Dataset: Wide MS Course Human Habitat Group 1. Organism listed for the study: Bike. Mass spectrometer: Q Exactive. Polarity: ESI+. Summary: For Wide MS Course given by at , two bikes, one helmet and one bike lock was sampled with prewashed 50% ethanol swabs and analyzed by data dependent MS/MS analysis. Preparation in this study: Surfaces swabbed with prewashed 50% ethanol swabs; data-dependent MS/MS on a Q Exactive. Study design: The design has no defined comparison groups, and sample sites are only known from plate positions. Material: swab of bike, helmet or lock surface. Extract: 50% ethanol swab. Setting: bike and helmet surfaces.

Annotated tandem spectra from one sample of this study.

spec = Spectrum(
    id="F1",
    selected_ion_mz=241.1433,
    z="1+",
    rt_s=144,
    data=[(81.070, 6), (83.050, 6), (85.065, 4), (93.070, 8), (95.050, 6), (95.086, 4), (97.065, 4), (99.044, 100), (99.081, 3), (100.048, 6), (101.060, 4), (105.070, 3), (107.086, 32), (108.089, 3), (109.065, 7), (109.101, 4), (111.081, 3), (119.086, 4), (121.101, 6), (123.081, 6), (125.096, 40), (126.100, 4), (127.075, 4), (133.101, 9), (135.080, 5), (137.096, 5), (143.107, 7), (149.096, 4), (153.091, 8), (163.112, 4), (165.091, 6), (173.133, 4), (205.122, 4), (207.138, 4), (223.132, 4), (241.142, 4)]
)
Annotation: Peaks explained: 125.096 C8H13O+, 99.044 C5H7O2+. Ion C13H21O4+, likely [M+H]+ of C13H20O4; structure open. Confidence 0.83.
Possible structures for C13H20O4 [M+H]+ (probability): 6,6-dimethylundecane-2,5,7,10-tetrone, CC(=O)CCC(=O)C(C)(C)C(=O)CCC(C)=O (in silico): 0.13 | tridecane-2,5,9,12-tetrone, CC(=O)CCC(=O)CCCC(=O)CCC(C)=O: 0.08 | CC12CCC3(OO1)C(C)(C)CCC(=O)C3(C)O2: 0.03 | not listed: 0.76

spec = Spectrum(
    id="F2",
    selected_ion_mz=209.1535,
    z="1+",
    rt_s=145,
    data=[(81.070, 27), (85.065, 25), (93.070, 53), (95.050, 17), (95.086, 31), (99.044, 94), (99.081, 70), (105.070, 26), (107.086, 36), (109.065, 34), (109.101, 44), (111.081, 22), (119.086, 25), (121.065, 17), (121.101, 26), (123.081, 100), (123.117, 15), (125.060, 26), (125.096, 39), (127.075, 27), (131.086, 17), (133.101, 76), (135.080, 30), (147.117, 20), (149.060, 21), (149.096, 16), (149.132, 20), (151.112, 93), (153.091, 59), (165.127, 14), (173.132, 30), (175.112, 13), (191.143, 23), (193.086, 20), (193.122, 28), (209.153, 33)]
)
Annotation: Assigned ions: 151.112 C10H15O+, 133.101 C10H13+, 99.081 C6H11O+, 99.044 C5H7O2+. Composition C13H21O2+; not identified further. Confidence 1.00.

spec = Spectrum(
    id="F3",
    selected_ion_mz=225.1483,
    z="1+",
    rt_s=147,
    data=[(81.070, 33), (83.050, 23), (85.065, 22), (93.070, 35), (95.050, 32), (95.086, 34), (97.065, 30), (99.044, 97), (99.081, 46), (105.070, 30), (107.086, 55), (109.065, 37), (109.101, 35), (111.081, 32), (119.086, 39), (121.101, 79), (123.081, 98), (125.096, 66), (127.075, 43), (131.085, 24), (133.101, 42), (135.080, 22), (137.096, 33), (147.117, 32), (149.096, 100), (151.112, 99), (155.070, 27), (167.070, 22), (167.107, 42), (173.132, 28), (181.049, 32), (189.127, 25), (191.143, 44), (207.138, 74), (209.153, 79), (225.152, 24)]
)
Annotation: Peaks explained: 151.112 C10H15O+, 149.096 C10H13O+, 99.044 C5H7O2+. Composition C13H21O3+; not identified further. Confidence 1.00.

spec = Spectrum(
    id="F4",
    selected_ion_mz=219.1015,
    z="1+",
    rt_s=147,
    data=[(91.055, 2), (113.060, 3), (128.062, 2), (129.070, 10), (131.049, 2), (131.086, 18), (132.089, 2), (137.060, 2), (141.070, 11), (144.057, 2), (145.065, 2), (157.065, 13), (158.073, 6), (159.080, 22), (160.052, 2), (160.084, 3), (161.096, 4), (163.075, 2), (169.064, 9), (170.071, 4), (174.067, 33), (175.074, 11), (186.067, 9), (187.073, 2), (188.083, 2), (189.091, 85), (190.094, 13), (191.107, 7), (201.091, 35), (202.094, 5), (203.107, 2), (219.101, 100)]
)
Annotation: Assigned ions: 201.091 C13H13O2+, 189.091 C12H13O2+, 159.080 C11H11O+. Composition C13H15O3+; not identified further. Confidence 1.00.

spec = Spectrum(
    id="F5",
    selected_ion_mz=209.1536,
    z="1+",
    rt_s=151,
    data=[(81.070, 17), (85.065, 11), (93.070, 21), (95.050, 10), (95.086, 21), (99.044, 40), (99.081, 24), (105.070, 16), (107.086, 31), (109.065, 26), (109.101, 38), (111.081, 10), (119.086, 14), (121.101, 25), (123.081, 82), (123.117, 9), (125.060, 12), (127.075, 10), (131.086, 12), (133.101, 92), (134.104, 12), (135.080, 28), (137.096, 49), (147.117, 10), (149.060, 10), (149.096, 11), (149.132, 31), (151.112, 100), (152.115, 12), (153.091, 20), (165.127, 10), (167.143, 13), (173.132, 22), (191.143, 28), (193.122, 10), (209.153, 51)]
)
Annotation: Main product ions: 151.112 C10H15O+, 137.096 C9H13O+, 133.101 C10H13+, 109.101 C8H13+, 107.086 C8H11+, 99.044 C5H7O2+. Composition C13H21O2+; not identified further. Confidence 1.00.

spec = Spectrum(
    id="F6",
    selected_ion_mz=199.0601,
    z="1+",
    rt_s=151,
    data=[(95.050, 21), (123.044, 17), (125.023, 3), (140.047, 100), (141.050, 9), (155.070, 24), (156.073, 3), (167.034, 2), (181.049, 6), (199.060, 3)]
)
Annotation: The precursor loses H2O (water) to 181.049, CH4O (methanol) to 167.034, CO2 (carbon dioxide) to 155.070. [M+H]+ of Syringic acid (C9H10O5); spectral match. COc1cc(C(=O)O)cc(OC)c1O

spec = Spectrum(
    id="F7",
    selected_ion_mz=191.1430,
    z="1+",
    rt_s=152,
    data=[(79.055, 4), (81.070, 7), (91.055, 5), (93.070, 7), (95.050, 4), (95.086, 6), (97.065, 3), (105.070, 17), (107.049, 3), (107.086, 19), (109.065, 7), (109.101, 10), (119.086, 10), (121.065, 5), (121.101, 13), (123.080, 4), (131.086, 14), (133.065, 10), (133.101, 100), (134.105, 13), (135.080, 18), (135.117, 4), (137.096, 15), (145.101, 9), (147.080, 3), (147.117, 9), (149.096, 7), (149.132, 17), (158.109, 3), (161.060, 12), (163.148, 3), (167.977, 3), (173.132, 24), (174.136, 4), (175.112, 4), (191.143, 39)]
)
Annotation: Fragment formulas: 173.132 C13H17+, 133.101 C10H13+, 107.086 C8H11+. Composition C13H19O+; not identified further. Confidence 1.00.

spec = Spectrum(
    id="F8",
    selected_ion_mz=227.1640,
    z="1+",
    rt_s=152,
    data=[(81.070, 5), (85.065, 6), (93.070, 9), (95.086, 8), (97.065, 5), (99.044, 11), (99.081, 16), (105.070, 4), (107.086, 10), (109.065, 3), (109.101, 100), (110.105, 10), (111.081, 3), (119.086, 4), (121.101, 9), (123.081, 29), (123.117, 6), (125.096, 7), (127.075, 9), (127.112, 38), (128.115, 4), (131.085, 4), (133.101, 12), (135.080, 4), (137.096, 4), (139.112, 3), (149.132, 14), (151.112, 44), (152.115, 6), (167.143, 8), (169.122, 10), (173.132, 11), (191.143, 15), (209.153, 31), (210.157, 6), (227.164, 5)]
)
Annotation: Assigned ions: 209.153 C13H21O2+, 151.112 C10H15O+, 127.112 C8H15O+, 109.101 C8H13+. Composition C13H23O3+; not identified further. Confidence 1.00.

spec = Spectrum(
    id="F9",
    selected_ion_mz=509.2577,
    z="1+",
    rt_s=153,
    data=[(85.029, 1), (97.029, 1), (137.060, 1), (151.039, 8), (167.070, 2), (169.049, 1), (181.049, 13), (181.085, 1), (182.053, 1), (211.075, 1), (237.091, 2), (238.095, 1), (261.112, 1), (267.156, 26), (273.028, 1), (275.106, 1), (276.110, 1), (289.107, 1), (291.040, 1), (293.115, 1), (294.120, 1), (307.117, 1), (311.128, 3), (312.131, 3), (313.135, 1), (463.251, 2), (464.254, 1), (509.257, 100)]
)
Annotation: Unassigned.

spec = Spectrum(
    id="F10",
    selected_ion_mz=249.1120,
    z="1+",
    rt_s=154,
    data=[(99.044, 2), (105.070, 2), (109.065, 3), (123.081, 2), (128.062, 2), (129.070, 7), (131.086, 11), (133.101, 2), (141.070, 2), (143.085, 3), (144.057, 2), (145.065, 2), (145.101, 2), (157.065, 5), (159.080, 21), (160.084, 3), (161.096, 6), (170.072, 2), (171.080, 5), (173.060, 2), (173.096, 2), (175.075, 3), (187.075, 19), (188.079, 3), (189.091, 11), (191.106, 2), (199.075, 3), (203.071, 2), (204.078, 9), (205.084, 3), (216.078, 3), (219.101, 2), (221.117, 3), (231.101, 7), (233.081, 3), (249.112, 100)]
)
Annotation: Fragment formulas: 189.091 C12H13O2+, 187.075 C12H11O2+, 159.080 C11H11O+. Composition C14H17O4+; not identified further. Confidence 1.00.

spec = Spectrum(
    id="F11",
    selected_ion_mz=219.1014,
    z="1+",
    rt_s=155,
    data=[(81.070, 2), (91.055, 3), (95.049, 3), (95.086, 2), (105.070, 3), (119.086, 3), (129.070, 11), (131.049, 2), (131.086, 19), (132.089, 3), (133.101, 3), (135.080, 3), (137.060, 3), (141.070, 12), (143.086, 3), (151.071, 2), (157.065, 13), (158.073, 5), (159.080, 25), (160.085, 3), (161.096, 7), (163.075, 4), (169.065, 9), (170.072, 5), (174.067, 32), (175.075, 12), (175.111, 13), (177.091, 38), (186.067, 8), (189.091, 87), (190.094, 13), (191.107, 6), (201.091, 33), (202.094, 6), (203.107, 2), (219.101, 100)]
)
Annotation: Fragment formulas: 189.091 C12H13O2+, 177.091 C11H13O2+. Composition C13H15O3+; not identified further. Possibly formed in the source. Confidence 1.00.

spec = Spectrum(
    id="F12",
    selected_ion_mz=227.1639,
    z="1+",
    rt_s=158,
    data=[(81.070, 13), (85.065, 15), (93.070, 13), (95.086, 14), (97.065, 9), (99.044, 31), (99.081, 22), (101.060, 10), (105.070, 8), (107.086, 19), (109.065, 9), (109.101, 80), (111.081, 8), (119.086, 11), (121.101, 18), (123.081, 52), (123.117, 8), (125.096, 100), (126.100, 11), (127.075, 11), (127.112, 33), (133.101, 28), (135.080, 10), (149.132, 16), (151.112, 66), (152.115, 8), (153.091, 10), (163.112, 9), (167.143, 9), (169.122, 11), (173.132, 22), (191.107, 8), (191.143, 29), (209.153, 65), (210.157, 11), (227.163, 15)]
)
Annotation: Main product ions: 209.153 C13H21O2+, 151.112 C10H15O+, 125.096 C8H13O+, 109.101 C8H13+. Composition C13H23O3+; not identified further. Confidence 1.00.

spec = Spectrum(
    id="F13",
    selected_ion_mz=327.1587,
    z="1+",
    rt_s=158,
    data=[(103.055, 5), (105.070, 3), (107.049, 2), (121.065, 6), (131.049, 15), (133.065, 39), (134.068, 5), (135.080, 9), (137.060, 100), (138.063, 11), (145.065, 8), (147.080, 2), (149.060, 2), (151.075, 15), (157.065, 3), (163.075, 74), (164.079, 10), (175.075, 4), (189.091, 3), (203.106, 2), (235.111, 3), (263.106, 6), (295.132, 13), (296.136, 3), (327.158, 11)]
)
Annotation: Fragments: 295.132 C19H19O3+, 163.075 C10H11O2+, 151.075 C9H11O2+, 137.060 C8H9O2+, 133.065 C9H9O+, 131.049 C9H7O+. Composition C20H23O4+; not identified further. Confidence 1.00.

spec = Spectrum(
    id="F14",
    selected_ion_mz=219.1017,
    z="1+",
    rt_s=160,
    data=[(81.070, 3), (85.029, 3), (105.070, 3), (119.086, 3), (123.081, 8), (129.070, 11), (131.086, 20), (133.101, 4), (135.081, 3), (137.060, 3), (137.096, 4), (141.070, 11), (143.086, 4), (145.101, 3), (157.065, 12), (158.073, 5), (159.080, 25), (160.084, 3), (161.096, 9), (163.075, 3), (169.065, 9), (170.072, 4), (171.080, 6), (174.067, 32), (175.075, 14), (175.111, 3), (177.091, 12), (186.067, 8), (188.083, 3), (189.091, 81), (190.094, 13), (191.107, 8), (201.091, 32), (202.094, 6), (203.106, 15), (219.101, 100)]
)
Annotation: Fragments: 201.091 C13H13O2+, 189.091 C12H13O2+, 175.075 C11H11O2+, 159.080 C11H11O+, 157.065 C11H9O+, 131.086 C10H11+. Composition C13H15O3+; not identified further. Confidence 1.00.

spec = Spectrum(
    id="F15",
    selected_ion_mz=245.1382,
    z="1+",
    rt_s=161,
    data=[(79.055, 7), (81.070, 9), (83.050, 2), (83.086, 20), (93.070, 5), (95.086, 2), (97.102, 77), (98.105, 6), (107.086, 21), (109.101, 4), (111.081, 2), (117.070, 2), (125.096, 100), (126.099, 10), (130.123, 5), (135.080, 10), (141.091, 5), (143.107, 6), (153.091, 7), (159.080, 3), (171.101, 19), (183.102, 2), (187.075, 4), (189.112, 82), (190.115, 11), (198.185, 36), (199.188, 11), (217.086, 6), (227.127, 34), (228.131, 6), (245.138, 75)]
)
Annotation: Assigned ions: 227.127 C12H19O4+, 189.112 C9H17O4+, 125.096 C8H13O+, 97.102 C7H13+. Composition C12H21O5+; not identified further. Confidence 0.99.

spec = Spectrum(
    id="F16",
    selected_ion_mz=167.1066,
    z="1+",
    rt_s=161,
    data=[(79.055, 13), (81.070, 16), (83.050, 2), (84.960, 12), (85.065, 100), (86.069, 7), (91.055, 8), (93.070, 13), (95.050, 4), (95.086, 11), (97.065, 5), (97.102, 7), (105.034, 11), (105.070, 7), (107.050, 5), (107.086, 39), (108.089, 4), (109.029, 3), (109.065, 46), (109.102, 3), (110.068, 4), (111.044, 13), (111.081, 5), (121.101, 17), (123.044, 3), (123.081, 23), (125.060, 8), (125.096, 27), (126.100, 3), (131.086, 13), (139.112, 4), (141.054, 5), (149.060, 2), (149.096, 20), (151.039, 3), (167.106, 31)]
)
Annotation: Main product ions: 109.065 C7H9O+, 107.086 C8H11+, 85.065 C5H9O+. Composition C10H15O2+; not identified further. Confidence 1.00.

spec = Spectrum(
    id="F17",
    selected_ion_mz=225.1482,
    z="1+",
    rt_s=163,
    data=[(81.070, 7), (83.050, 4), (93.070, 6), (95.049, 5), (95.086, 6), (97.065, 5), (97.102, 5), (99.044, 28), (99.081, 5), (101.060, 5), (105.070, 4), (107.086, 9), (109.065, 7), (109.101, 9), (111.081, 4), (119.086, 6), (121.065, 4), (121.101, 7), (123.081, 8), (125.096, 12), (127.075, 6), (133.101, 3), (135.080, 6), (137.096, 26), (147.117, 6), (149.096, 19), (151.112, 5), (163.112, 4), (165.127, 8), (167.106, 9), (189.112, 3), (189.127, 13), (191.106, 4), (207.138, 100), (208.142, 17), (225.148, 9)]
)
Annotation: Composition C13H21O3+; not identified further. Confidence 1.00.

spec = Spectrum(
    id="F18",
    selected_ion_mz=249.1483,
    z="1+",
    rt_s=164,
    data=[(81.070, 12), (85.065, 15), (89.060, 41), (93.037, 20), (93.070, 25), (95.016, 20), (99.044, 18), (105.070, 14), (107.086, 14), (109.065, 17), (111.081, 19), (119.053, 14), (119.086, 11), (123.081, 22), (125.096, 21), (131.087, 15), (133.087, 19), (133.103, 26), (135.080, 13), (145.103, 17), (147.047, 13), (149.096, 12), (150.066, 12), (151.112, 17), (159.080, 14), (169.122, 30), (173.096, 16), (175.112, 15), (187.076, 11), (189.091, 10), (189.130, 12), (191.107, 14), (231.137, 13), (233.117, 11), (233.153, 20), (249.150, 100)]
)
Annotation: Main product ions: 169.122 C10H17O2+, 93.070 C7H9+. Ion C15H21O3+, likely [M+H]+ of C15H20O3; structure open. Confidence 0.98.
